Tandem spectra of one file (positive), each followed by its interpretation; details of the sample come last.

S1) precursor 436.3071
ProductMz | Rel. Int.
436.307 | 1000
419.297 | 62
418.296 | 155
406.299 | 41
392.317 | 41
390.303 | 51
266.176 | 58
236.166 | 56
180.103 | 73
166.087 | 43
Composition C25H42NO5+; not identified further. Estimated probability 0.93. It comes off at 7.1 min.
Assigned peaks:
m/z 436.307 precursor
m/z 418.296 C25H40NO4+ (loss of H2O)
m/z 392.317 C24H42NO3+ (loss of CO2)
m/z 390.303 C24H40NO3+ (loss of CH2O2)
m/z 266.176 C15H24NO3+
m/z 236.166 C14H22NO2+
m/z 180.103 C10H14NO2+
m/z 166.087 C9H12NO2+

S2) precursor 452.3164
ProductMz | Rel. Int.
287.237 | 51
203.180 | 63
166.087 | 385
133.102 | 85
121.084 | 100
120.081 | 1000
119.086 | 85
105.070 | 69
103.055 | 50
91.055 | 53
Ion C29H42NO3+, likely [M+H]+ of C29H41NO3; structure open. Likely class: Carboxylic acids and derivatives. Estimated probability 0.97. It comes off at 8.0 min.
Assigned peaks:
m/z 287.237 C20H31O+
m/z 203.180 C15H23+
m/z 166.087 C9H12NO2+
m/z 133.102 C10H13+
m/z 120.081 C8H10N+
m/z 119.086 C9H11+
m/z 105.070 C8H9+
m/z 103.055 C8H7+
m/z 91.055 C7H7+

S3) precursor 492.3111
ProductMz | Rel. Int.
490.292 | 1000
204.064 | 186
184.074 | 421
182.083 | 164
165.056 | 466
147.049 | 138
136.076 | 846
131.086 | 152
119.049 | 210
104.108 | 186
Not annotated. It comes off at 7.3 min.

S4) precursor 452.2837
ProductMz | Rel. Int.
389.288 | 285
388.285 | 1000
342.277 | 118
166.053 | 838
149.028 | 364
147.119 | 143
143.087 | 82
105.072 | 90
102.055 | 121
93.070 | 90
Ion C25H42NO4S+, likely [M+H]+ of C25H41NO4S; structure open. Estimated probability 0.96. It comes off at 6.8 min.
Assigned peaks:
m/z 388.285 C24H38NO3+ (loss of CH4OS)
m/z 166.053 C5H12NO3S+
m/z 149.028 C5H9O3S+
m/z 143.087 C11H11+
m/z 102.055 C4H8NO2+
m/z 93.070 C7H9+

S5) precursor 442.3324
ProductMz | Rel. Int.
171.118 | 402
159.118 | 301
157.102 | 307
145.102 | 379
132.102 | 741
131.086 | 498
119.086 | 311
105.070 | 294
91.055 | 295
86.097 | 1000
Ion C28H44NO3+, likely [M+H]+ of C28H43NO3; structure open. Likely class: Carboxylic acids and derivatives. Estimated probability 0.92. It comes off at 8.0 min.
Assigned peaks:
m/z 171.118 C13H15+
m/z 159.118 C12H15+
m/z 157.102 C12H13+
m/z 145.102 C11H13+
m/z 132.102 C6H14NO2+
m/z 131.086 C10H11+
m/z 119.086 C9H11+
m/z 105.070 C8H9+
m/z 91.055 C7H7+
m/z 86.097 C5H12N+

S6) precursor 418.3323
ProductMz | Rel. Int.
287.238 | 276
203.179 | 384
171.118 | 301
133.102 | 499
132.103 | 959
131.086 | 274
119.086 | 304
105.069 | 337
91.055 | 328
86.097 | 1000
[M+H]+ of FA 20:4 amide of leucine, C26H43NO3; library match, given at the level the spectrum supports. Double-bond position and branching are not determined. It comes off at 8.0 min.
Assigned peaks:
m/z 287.238 C20H31O+
m/z 203.179 C15H23+
m/z 171.118 C13H15+
m/z 133.102 C10H13+
m/z 132.103 C6H14NO2+
m/z 131.086 C10H11+
m/z 119.086 C9H11+
m/z 105.069 C8H9+
m/z 91.055 C7H7+
m/z 86.097 C5H12N+

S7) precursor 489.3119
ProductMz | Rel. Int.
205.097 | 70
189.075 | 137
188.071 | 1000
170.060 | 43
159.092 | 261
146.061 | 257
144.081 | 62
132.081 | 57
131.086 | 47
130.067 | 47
Lipid FA 20:5 amide of tryptophan (C31H40N2O3, [M+H]+), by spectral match. It comes off at 7.5 min.
Assigned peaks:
m/z 205.097 C11H13N2O2+
m/z 188.071 C11H10NO2+
m/z 170.060 C11H8NO+
m/z 159.092 C10H11N2+
m/z 146.061 C9H8NO+
m/z 144.081 C10H10N+
m/z 132.081 C9H10N+
m/z 131.086 C10H11+
m/z 130.067 C9H8N+

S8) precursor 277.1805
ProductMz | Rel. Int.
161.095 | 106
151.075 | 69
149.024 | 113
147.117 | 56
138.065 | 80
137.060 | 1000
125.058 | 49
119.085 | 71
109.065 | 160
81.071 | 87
Composition C17H25O3+; not identified further. Estimated probability 1.00. It comes off at 7.1 min.
Assigned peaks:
m/z 151.075 C9H11O2+
m/z 149.024 C8H5O3+
m/z 147.117 C11H15+
m/z 137.060 C8H9O2+
m/z 119.085 C9H11+
m/z 109.065 C7H9O+
m/z 81.071 C6H9+

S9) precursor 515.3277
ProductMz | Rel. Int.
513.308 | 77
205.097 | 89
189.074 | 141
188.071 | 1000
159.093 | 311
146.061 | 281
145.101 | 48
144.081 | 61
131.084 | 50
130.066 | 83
Ion C33H43N2O3+, likely [M+H]+ of C33H42N2O3; structure open. Estimated probability 0.97. It comes off at 7.8 min.
Assigned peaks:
m/z 205.097 C11H13N2O2+
m/z 188.071 C11H10NO2+
m/z 159.093 C10H11N2+
m/z 146.061 C9H8NO+
m/z 145.101 C11H13+
m/z 144.081 C10H10N+
m/z 130.066 C9H8N+

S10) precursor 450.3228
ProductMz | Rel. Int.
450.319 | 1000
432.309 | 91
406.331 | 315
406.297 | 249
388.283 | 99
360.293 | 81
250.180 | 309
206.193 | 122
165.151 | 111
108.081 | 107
Unknown. It comes off at 7.3 min.

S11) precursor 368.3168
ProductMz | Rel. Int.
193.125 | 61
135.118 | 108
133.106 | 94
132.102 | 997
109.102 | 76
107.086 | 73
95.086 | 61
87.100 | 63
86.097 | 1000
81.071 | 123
Lipid FA 16:1 amide of leucine (C22H41NO3, [M+H]+); chains and positions are not fixed. Estimated probability 0.91. It comes off at 7.8 min.
Assigned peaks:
m/z 135.118 C10H15+
m/z 132.102 C6H14NO2+
m/z 109.102 C8H13+
m/z 107.086 C8H11+
m/z 95.086 C7H11+
m/z 86.097 C5H12N+
m/z 81.071 C6H9+

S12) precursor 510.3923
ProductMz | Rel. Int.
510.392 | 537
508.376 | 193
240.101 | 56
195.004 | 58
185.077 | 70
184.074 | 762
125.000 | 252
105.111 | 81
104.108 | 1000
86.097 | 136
Level 3: C26H56NO6P | [M+H]+ | LPC O-18:0 or isomer. The spectrum gives chain length, not branching or attachment site. (ether lysophosphatidylcholine). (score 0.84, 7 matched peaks). It comes off at 7.4 min.
Assigned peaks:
m/z 510.392 precursor
m/z 240.101 C8H19NO5P+
m/z 184.074 C5H15NO4P+
m/z 125.000 C2H6O4P+
m/z 104.108 C5H14NO+

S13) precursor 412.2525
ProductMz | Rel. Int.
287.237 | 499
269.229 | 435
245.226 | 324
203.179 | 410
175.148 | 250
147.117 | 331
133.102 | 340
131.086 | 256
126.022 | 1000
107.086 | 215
Lipid FA 20:4 amide of taurine (C22H37NO4S, [M+H]+), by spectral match. Double-bond position and branching are not determined. It comes off at 7.3 min.
Assigned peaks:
m/z 287.237 C20H31O+
m/z 269.229 C20H29+
m/z 245.226 C18H29+
m/z 203.179 C15H23+
m/z 175.148 C13H19+
m/z 147.117 C11H15+
m/z 133.102 C10H13+
m/z 131.086 C10H11+
m/z 126.022 C2H8NO3S+
m/z 107.086 C8H11+

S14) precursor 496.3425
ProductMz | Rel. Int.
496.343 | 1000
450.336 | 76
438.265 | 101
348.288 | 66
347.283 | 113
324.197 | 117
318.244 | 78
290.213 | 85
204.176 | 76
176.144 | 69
Formula only (level 4): C31H45NO4, [M+H]+. It comes off at 8.0 min.
Assigned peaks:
m/z 496.343 precursor
m/z 450.336 C30H44NO2+ (loss of CH2O2)
m/z 438.265 C27H36NO4+ (loss of C4H10)
m/z 347.283 C22H37NO2+•
m/z 324.197 C21H26NO2+
m/z 318.244 C20H32NO2+
m/z 290.213 C18H28NO2+
m/z 204.176 C14H22N+
m/z 176.144 C12H18N+

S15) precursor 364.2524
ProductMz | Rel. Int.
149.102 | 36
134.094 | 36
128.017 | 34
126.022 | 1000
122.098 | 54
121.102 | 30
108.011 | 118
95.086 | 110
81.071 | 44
[M+H]+ of Tau-C16:0 (C18H37NO4S); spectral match. CCCCCCCCCCCCCCCC(=O)NCCS(=O)(=O)O Branching and double-bond position are not determined by this spectrum. Compound class: Fatty Acyls. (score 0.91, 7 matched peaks). It comes off at 7.5 min.
Assigned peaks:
m/z 128.017 C5H6NOS+
m/z 126.022 C2H8NO3S+
m/z 108.011 C2H6NO2S+
m/z 95.086 C7H11+
m/z 81.071 C6H9+

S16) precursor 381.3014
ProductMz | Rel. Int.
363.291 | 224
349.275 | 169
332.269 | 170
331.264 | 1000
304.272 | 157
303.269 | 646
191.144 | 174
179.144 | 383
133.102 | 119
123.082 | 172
Composition C23H41O4+; not identified further. Estimated probability 1.00. It comes off at 7.3 min.
Assigned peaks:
m/z 363.291 C23H39O3+ (loss of H2O)
m/z 349.275 C22H37O3+ (loss of CH4O)
m/z 331.264 C22H35O2+ (loss of CH6O2)
m/z 303.269 C21H35O+ (loss of C2H6O3)
m/z 191.144 C13H19O+
m/z 179.144 C12H19O+
m/z 133.102 C10H13+
m/z 123.082 C8H11O+

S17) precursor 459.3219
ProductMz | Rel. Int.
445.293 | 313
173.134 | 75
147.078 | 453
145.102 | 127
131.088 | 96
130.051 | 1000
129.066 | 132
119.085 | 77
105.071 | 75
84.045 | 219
Ion C27H43N2O4+, likely [M+H]+ of C27H42N2O4; structure open. Likely class: Carboxylic acids and derivatives. Estimated probability 0.96. It comes off at 6.9 min.
Assigned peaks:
m/z 147.078 C5H11N2O3+
m/z 145.102 C11H13+
m/z 130.051 C5H8NO3+
m/z 129.066 C5H9N2O2+
m/z 119.085 C9H11+
m/z 105.071 C8H9+
m/z 84.045 C4H6NO+

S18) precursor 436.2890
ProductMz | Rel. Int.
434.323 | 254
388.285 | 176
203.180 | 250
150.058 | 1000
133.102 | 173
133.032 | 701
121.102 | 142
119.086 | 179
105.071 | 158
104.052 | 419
Ion C25H42NO3S+, likely [M+H]+ of C25H41NO3S; structure open. Likely class: Carboxylic acids and derivatives. Estimated probability 0.97. It comes off at 7.8 min.
Assigned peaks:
m/z 388.285 C24H38NO3+ (loss of CH4S)
m/z 203.180 C15H23+
m/z 150.058 C5H12NO2S+
m/z 133.102 C10H13+
m/z 133.032 C5H9O2S+
m/z 121.102 C9H13+
m/z 119.086 C9H11+
m/z 105.071 C8H9+
m/z 104.052 C4H10NS+

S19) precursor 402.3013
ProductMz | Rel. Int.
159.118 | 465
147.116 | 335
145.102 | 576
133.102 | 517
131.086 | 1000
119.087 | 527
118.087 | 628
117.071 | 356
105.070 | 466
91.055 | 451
C25H39NO3, seen as [M+H]+: FA 20:5 amide of valine. (N-acyl amide). It comes off at 7.5 min.
Assigned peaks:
m/z 159.118 C12H15+
m/z 147.116 C11H15+
m/z 145.102 C11H13+
m/z 133.102 C10H13+
m/z 131.086 C10H11+
m/z 119.087 C9H11+
m/z 118.087 C5H12NO2+
m/z 117.071 C9H9+
m/z 105.070 C8H9+
m/z 91.055 C7H7+

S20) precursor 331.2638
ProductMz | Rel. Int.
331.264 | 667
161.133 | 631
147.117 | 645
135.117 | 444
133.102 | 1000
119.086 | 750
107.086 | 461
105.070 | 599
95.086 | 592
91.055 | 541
Ion C22H35O2+, likely [M+H]+ of C22H34O2; structure open. Estimated probability 0.72. It comes off at 8.1 min.
Assigned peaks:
m/z 331.264 precursor
m/z 161.133 C12H17+
m/z 147.117 C11H15+
m/z 135.117 C10H15+
m/z 133.102 C10H13+
m/z 119.086 C9H11+
m/z 107.086 C8H11+
m/z 105.070 C8H9+
m/z 95.086 C7H11+
m/z 91.055 C7H7+

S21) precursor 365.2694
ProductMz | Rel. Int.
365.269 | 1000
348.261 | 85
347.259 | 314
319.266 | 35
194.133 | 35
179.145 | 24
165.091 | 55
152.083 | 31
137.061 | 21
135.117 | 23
Composition C22H37O4+; not identified further. Estimated probability 0.99. It comes off at 6.8 min.
Assigned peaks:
m/z 365.269 precursor
m/z 347.259 C22H35O3+ (loss of H2O)
m/z 319.266 C21H35O2+ (loss of CH2O2)
m/z 165.091 C10H13O2+
m/z 137.061 C8H9O2+
m/z 135.117 C10H15+

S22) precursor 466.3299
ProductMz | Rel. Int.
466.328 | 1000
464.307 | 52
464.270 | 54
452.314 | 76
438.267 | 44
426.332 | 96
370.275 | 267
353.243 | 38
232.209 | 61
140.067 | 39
Ion C28H45NNaO3+, likely [M+Na]+ of C28H45NO3; structure open. Another ion of the same compound would help confirm this. Estimated probability 0.92. It comes off at 8.1 min.
Assigned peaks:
m/z 466.328 precursor
m/z 452.314 C27H43NNaO3+ (loss of CH2)

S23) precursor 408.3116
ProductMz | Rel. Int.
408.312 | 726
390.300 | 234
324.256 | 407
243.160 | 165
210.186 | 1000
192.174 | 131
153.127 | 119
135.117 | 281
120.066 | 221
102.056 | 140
Composition C24H42NO4+; not identified further. Estimated probability 0.99. It comes off at 7.2 min.
Assigned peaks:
m/z 408.312 precursor
m/z 390.300 C24H40NO3+ (loss of H2O)
m/z 324.256 C19H34NO3+ (loss of C5H8O)
m/z 243.160 C13H23O4+
m/z 210.186 C13H24NO+
m/z 153.127 C10H17O+
m/z 135.117 C10H15+
m/z 120.066 C4H10NO3+
m/z 102.056 C4H8NO2+

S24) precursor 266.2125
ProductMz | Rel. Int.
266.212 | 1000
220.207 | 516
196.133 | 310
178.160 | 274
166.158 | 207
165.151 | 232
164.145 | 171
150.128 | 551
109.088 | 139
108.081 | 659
Ion C16H28NO2+, likely [M+H]+ of C16H27NO2; structure open. Estimated probability 0.96. It comes off at 7.0 min.
Assigned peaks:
m/z 266.212 precursor
m/z 220.207 C15H26N+ (loss of CH2O2)
m/z 196.133 C11H18NO2+ (loss of C5H10)
m/z 178.160 C12H20N+ (loss of C4H8O2)
m/z 150.128 C10H16N+
m/z 108.081 C7H10N+

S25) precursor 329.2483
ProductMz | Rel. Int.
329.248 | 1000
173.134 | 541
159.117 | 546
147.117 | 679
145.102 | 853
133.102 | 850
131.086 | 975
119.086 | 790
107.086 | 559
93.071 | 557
Composition C22H33O2+; not identified further. Likely class: Fatty Acyls. Estimated probability 1.00. It comes off at 7.9 min.
Assigned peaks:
m/z 329.248 precursor
m/z 173.134 C13H17+
m/z 159.117 C12H15+
m/z 147.117 C11H15+
m/z 145.102 C11H13+
m/z 133.102 C10H13+
m/z 131.086 C10H11+
m/z 119.086 C9H11+
m/z 107.086 C8H11+
m/z 93.071 C7H9+

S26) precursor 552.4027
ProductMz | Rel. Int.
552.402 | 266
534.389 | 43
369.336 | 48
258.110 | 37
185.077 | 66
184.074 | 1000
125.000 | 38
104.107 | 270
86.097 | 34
Lipid: LPC 20:0 (C28H58NO7P, [M+H]+). It comes off at 7.3 min.
Assigned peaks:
m/z 552.402 precursor
m/z 369.336 C23H45O3+
m/z 184.074 C5H15NO4P+
m/z 104.107 C5H14NO+

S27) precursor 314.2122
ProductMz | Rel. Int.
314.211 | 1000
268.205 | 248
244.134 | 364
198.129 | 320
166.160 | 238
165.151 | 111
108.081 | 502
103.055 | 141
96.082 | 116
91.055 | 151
Ion C20H28NO2+, likely [M+H]+ of C20H27NO2; structure open. Estimated probability 0.75. It comes off at 7.1 min.
Assigned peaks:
m/z 314.211 precursor
m/z 244.134 C15H18NO2+ (loss of C5H10)
m/z 198.129 C14H16N+
m/z 166.160 C11H20N+
m/z 108.081 C7H10N+
m/z 103.055 C8H7+
m/z 96.082 C6H10N+
m/z 91.055 C7H7+

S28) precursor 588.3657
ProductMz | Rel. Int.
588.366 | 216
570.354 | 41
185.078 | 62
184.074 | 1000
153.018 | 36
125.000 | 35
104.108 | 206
Lipid PC 22:3 (C30H54NO8P, [M+H]+); chains and positions are not fixed. Estimated probability 0.93. It comes off at 6.8 min.
Assigned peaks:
m/z 588.366 precursor
m/z 184.074 C5H15NO4P+
m/z 104.108 C5H14NO+

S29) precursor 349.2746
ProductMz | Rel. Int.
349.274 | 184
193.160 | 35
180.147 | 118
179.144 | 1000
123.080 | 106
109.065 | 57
Composition C22H37O3+; not identified further. Estimated probability 1.00. It comes off at 7.2 min.
Assigned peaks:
m/z 349.274 precursor
m/z 179.144 C12H19O+
m/z 123.080 C8H11O+
m/z 109.065 C7H9O+

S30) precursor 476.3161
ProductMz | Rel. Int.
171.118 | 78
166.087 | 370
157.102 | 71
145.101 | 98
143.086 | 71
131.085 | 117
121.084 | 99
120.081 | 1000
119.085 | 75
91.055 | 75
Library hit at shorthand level: FA 22:6 amide of phenylalanine | C31H41NO3 | [M+H]+. The chain is known only by its carbons and double bonds. (N-acyl amide). It comes off at 7.9 min.
Assigned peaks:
m/z 171.118 C13H15+
m/z 166.087 C9H12NO2+
m/z 157.102 C12H13+
m/z 145.101 C11H13+
m/z 143.086 C11H11+
m/z 131.085 C10H11+
m/z 120.081 C8H10N+
m/z 119.085 C9H11+
m/z 91.055 C7H7+

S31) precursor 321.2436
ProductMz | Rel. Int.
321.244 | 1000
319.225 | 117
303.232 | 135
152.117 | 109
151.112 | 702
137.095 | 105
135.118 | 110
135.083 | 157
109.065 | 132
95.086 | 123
Composition C20H33O3+; not identified further. Estimated probability 1.00. It comes off at 6.8 min.
Assigned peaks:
m/z 321.244 precursor
m/z 303.232 C20H31O2+ (loss of H2O)
m/z 151.112 C10H15O+
m/z 135.118 C10H15+
m/z 109.065 C7H9O+
m/z 95.086 C7H11+

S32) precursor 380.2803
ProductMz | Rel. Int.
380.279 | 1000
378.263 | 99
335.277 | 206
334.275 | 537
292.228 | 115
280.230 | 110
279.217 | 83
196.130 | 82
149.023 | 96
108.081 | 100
Composition C22H38NO4+; not identified further. Estimated probability 0.99. It comes off at 7.0 min.
Assigned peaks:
m/z 380.279 precursor
m/z 334.275 C21H36NO2+ (loss of CH2O2)
m/z 292.228 C18H30NO2+ (loss of C4H8O2)
m/z 149.023 C8H5O3+
m/z 108.081 C7H10N+

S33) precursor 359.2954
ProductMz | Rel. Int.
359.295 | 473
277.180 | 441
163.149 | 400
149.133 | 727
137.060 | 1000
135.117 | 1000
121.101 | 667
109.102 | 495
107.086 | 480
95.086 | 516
Composition C24H39O2+; not identified further. Likely class: Steroids and steroid derivatives. Estimated probability 1.00. It comes off at 7.1 min.
Assigned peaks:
m/z 359.295 precursor
m/z 163.149 C12H19+
m/z 149.133 C11H17+
m/z 137.060 C8H9O2+
m/z 135.117 C10H15+
m/z 121.101 C9H13+
m/z 109.102 C8H13+
m/z 107.086 C8H11+
m/z 95.086 C7H11+

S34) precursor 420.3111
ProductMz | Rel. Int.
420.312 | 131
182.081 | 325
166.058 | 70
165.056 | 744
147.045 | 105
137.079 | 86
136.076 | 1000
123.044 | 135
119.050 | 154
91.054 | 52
Neutral formula C25H41NO4 ([M+H]+); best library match Tyr-C16:0, SMILES CCCCCCCCCCCCCCCC(=O)NC(Cc1ccc(O)cc1)C(=O)O. Branching and double-bond position are not determined by this spectrum. It comes off at 7.5 min.
Assigned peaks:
m/z 420.312 precursor
m/z 182.081 C9H12NO3+
m/z 165.056 C9H9O3+
m/z 147.045 C9H7O2+
m/z 136.076 C8H10NO+
m/z 123.044 C7H7O2+
m/z 119.050 C8H7O+
m/z 91.054 C7H7+

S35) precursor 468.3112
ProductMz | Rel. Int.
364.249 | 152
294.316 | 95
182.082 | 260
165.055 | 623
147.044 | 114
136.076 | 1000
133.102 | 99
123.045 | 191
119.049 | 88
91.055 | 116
[M+H]+ of FA 20:4 amide of tyrosine, C29H41NO4; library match, given at the level the spectrum supports. Compound class: N-acyl amide. It comes off at 7.3 min.
Assigned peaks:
m/z 182.082 C9H12NO3+
m/z 165.055 C9H9O3+
m/z 147.044 C9H7O2+
m/z 136.076 C8H10NO+
m/z 133.102 C10H13+
m/z 123.045 C7H7O2+
m/z 119.049 C8H7O+
m/z 91.055 C7H7+

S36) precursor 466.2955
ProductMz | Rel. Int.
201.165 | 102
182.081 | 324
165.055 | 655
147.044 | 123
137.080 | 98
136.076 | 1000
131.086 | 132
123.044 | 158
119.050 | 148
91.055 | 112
FA 20:5 amide of tyrosine, C29H39NO4, [M+H]+ (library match). Belongs to N-acyl amide. It comes off at 7.0 min.
Assigned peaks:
m/z 201.165 C15H21+
m/z 182.081 C9H12NO3+
m/z 165.055 C9H9O3+
m/z 147.044 C9H7O2+
m/z 136.076 C8H10NO+
m/z 131.086 C10H11+
m/z 123.044 C7H7O2+
m/z 119.050 C8H7O+
m/z 91.055 C7H7+

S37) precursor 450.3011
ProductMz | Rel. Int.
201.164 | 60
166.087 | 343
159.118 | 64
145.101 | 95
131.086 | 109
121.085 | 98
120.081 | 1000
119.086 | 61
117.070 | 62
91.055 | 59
Lipid FA 20:5 amide of phenylalanine (C29H39NO3, [M+H]+), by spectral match. (N-acyl amide). It comes off at 7.7 min.
Assigned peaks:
m/z 201.164 C15H21+
m/z 166.087 C9H12NO2+
m/z 159.118 C12H15+
m/z 145.101 C11H13+
m/z 131.086 C10H11+
m/z 120.081 C8H10N+
m/z 119.086 C9H11+
m/z 117.070 C9H9+
m/z 91.055 C7H7+

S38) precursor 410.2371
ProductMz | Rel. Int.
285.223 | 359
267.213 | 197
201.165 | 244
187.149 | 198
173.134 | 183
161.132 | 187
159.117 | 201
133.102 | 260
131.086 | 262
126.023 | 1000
[M+H]+ of FA 20:5 amide of taurine, C22H35NO4S; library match, given at the level the spectrum supports. Double-bond position and branching are not determined. It comes off at 6.9 min.
Assigned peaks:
m/z 285.223 C20H29O+
m/z 267.213 C20H27+
m/z 201.165 C15H21+
m/z 187.149 C14H19+
m/z 173.134 C13H17+
m/z 159.117 C12H15+
m/z 133.102 C10H13+
m/z 131.086 C10H11+
m/z 126.023 C2H8NO3S+

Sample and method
Organism: Kyphosus
Instrument: maXis
Preparation in this study: Digesta homogenized in 50% MeOH/H2O (1:20 w/v), extracted at 4 C, dried, reconstituted with sulfadimethoxine internal standard. Kinetex polar C18 column, water/acetonitrile with 0.1% formic acid, Bruker maXis HD qToF, ESI positive, DDA.
This injection: gut section: midgut 2; extract: 50% MeOH/H2O; method: polar C18, ESI positive, DDA, maXis HD; material: gut digesta
Study: Fishgut Samples from Kona June 2019
